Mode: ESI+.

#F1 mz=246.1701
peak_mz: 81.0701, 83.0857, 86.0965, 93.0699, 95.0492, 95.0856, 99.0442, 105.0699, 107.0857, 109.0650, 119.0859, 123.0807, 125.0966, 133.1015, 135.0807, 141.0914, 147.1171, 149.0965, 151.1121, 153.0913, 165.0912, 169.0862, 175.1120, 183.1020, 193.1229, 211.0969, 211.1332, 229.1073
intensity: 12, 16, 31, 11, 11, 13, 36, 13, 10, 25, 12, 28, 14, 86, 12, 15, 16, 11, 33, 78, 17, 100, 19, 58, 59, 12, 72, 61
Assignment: The ion is C12H24NO4+. tR 152 s.
Annotated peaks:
- 81.0701 = C6H9+
- 83.0857 = C6H11+
- 93.0699 = C7H9+
- 95.0492 = C6H7O+
- 95.0856 = C7H11+
- 99.0442 = C5H7O2+
- 105.0699 = C8H9+
- 107.0857 = C8H11+
- 109.0650 = C7H9O+
- 119.0859 = C9H11+
- 123.0807 = C8H11O+
- 125.0966 = C8H13O+
- 133.1015 = C10H13+
- 135.0807 = C9H11O+
- 141.0914 = C8H13O2+
- 147.1171 = C11H15+ (loss of CH9NO4)
- 149.0965 = C10H13O+ (loss of C2H11NO3)
- 151.1121 = C10H15O+ (loss of C2H9NO3)
- 153.0913 = C9H13O2+ (loss of C3H11NO2)
- 165.0912 = C10H13O2+ (loss of C2H11NO2)
- 169.0862 = C9H13O3+ (loss of C3H11NO)
- 175.1120 = C12H15O+ (loss of H9NO3)
- 183.1020 = C10H15O3+ (loss of C2H9NO)
- 193.1229 = C12H17O2+ (loss of 2 H2O + NH3)
- 211.1332 = C12H19O3+ (loss of H2O + NH3)

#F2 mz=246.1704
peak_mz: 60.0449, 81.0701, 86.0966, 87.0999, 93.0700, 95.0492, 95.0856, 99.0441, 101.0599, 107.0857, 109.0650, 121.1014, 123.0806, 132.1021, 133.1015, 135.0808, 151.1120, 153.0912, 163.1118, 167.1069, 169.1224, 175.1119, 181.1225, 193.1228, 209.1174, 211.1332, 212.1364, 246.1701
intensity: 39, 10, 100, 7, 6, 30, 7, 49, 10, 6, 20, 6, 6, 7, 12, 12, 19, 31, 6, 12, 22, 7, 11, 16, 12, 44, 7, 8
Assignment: The ion is C12H24NO4+. tR 141 s.
Annotated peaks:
- 60.0449 = C2H6NO+
- 81.0701 = C6H9+
- 86.0966 = C5H12N+
- 93.0700 = C7H9+
- 95.0492 = C6H7O+
- 95.0856 = C7H11+
- 99.0441 = C5H7O2+
- 101.0599 = C5H9O2+
- 107.0857 = C8H11+
- 109.0650 = C7H9O+
- 121.1014 = C9H13+
- 123.0806 = C8H11O+
- 132.1021 = C6H14NO2+
- 133.1015 = C10H13+
- 135.0808 = C9H11O+
- 151.1120 = C10H15O+ (loss of C2H9NO3)
- 153.0912 = C9H13O2+ (loss of C3H11NO2)
- 163.1118 = C11H15O+ (loss of CH9NO3)
- 167.1069 = C10H15O2+ (loss of C2H9NO2)
- 169.1224 = C10H17O2+ (loss of C2H7NO2)
- 175.1119 = C12H15O+ (loss of H9NO3)
- 181.1225 = C11H17O2+ (loss of CH7NO2)
- 193.1228 = C12H17O2+ (loss of 2 H2O + NH3)
- 211.1332 = C12H19O3+ (loss of H2O + NH3)
- 246.1701 = C12H24NO4+ precursor

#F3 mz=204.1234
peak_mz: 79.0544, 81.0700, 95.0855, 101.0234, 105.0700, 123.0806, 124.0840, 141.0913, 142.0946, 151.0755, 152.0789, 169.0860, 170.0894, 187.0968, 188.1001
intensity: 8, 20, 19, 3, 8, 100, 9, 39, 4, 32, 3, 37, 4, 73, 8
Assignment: The ion is C9H18NO4+. tR 148 s.
Annotated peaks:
- 79.0544 = C6H7+
- 81.0700 = C6H9+
- 95.0855 = C7H11+
- 105.0700 = C8H9+ (loss of CH9NO4)
- 123.0806 = C8H11O+ (loss of CH7NO3)
- 141.0913 = C8H13O2+ (loss of CH5NO2)
- 151.0755 = C9H11O2+ (loss of 2 H2O + NH3)
- 169.0860 = C9H13O3+ (loss of H2O + NH3)
- 187.0968 = C9H15O4+ (loss of NH3)

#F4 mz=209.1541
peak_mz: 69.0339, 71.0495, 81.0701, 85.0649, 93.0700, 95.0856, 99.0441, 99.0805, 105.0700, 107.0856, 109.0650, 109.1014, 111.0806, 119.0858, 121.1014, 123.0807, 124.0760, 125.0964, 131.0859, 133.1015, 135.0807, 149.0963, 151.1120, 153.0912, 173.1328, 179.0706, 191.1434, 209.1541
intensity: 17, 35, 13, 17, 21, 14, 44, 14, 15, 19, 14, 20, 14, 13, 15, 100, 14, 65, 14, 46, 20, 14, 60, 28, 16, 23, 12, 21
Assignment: The ion is C13H21O2+. tR 157 s.
Annotated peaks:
- 69.0339 = C4H5O+
- 71.0495 = C4H7O+
- 81.0701 = C6H9+
- 85.0649 = C5H9O+
- 93.0700 = C7H9+
- 95.0856 = C7H11+
- 99.0441 = C5H7O2+
- 99.0805 = C6H11O+
- 105.0700 = C8H9+
- 107.0856 = C8H11+
- 109.0650 = C7H9O+
- 109.1014 = C8H13+
- 111.0806 = C7H11O+ (loss of C6H10O)
- 119.0858 = C9H11+ (loss of C4H10O2)
- 121.1014 = C9H13+ (loss of C4H8O2)
- 123.0807 = C8H11O+ (loss of C5H10O)
- 125.0964 = C8H13O+ (loss of C5H8O)
- 131.0859 = C10H11+ (loss of C3H10O2)
- 133.1015 = C10H13+ (loss of C3H8O2)
- 135.0807 = C9H11O+ (loss of C4H10O)
- 149.0963 = C10H13O+ (loss of C3H8O)
- 151.1120 = C10H15O+ (loss of C3H6O)
- 153.0912 = C9H13O2+ (loss of C4H8)
- 173.1328 = C13H17+ (loss of 2 H2O)
- 191.1434 = C13H19O+ (loss of H2O)
- 209.1541 = C13H21O2+ precursor

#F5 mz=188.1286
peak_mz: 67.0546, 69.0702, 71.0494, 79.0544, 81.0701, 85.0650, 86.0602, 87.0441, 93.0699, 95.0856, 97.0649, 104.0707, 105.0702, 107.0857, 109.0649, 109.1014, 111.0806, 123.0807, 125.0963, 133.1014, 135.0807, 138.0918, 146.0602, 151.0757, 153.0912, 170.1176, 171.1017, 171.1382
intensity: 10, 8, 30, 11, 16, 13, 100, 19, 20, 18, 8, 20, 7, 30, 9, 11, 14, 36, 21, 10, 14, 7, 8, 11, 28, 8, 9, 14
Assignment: The ion is C9H18NO3+. tR 143 s.
Annotated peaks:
- 67.0546 = C5H7+
- 69.0702 = C5H9+
- 71.0494 = C4H7O+
- 79.0544 = C6H7+
- 81.0701 = C6H9+
- 85.0650 = C5H9O+
- 86.0602 = C4H8NO+
- 87.0441 = C4H7O2+
- 93.0699 = C7H9+ (loss of C2H9NO3)
- 95.0856 = C7H11+ (loss of C2H7NO3)
- 97.0649 = C6H9O+ (loss of C3H9NO2)
- 104.0707 = C4H10NO2+ (loss of C5H8O)
- 105.0702 = C8H9+ (loss of CH9NO3)
- 107.0857 = C8H11+ (loss of CH7NO3)
- 109.0649 = C7H9O+ (loss of C2H9NO2)
- 109.1014 = C8H13+ (loss of CH5NO3)
- 111.0806 = C7H11O+ (loss of C2H7NO2)
- 123.0807 = C8H11O+ (loss of CH7NO2)
- 125.0963 = C8H13O+ (loss of CH5NO2)
- 135.0807 = C9H11O+ (loss of 2 H2O + NH3)
- 138.0918 = C8H12NO+ (loss of CH6O2)
- 153.0912 = C9H13O2+ (loss of H2O + NH3)
- 170.1176 = C9H16NO2+ (loss of H2O)
- 171.1017 = C9H15O3+ (loss of NH3)

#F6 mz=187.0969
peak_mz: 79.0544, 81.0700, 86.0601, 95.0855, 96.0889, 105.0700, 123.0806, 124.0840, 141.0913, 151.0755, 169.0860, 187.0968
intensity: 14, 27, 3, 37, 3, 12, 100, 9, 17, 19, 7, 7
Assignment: The ion is C9H15O4+. tR 148 s.
Annotated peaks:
- 79.0544 = C6H7+
- 81.0700 = C6H9+
- 95.0855 = C7H11+ (loss of C2H4O4)
- 105.0700 = C8H9+ (loss of CH6O4)
- 123.0806 = C8H11O+ (loss of CH2O2 + H2O)
- 141.0913 = C8H13O2+ (loss of CH2O2)
- 151.0755 = C9H11O2+ (loss of 2 H2O)
- 169.0860 = C9H13O3+ (loss of H2O)
- 187.0968 = C9H15O4+ precursor

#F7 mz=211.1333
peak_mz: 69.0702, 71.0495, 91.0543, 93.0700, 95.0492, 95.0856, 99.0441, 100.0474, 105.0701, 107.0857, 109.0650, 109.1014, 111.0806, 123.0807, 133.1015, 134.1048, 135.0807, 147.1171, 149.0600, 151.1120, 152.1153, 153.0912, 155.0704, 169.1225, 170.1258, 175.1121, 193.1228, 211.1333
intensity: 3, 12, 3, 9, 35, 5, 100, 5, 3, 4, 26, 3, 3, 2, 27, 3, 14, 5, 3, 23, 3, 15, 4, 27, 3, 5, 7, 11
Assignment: The ion is C12H19O3+. tR 139 s.
Annotated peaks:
- 71.0495 = C4H7O+
- 93.0700 = C7H9+
- 95.0492 = C6H7O+
- 95.0856 = C7H11+
- 99.0441 = C5H7O2+
- 109.0650 = C7H9O+
- 133.1015 = C10H13+ (loss of C2H6O3)
- 135.0807 = C9H11O+ (loss of C3H8O2)
- 147.1171 = C11H15+ (loss of CH2O2 + H2O)
- 151.1120 = C10H15O+ (loss of C2H4O2)
- 153.0912 = C9H13O2+ (loss of C3H6O)
- 169.1225 = C10H17O2+ (loss of C2H2O)
- 175.1121 = C12H15O+ (loss of 2 H2O)
- 193.1228 = C12H17O2+ (loss of H2O)
- 211.1333 = C12H19O3+ precursor

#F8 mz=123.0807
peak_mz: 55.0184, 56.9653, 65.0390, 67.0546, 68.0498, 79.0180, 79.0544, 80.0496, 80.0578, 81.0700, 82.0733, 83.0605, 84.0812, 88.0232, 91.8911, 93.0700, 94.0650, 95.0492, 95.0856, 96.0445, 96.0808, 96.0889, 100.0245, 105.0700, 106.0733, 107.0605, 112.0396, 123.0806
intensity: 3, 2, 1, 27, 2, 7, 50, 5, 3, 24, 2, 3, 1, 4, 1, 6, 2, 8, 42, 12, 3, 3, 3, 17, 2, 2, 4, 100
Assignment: The ion is C8H11O+. tR 149 s.
Annotated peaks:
- 55.0184 = C3H3O+ (loss of C5H8)
- 67.0546 = C5H7+ (loss of C3H4O)
- 79.0180 = C5H3O+ (loss of C3H8)
- 79.0544 = C6H7+ (loss of C2H4O)
- 81.0700 = C6H9+ (loss of C2H2O)
- 93.0700 = C7H9+ (loss of CH2O)
- 95.0492 = C6H7O+ (loss of C2H4)
- 95.0856 = C7H11+ (loss of CO)
- 105.0700 = C8H9+ (loss of H2O)
- 123.0806 = C8H11O+ precursor

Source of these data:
Source: Homo sapiens
MS platform: Q Exactive
Study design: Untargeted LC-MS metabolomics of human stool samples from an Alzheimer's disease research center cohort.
Material: stool
Project: U19 Stanford ADRC Samples
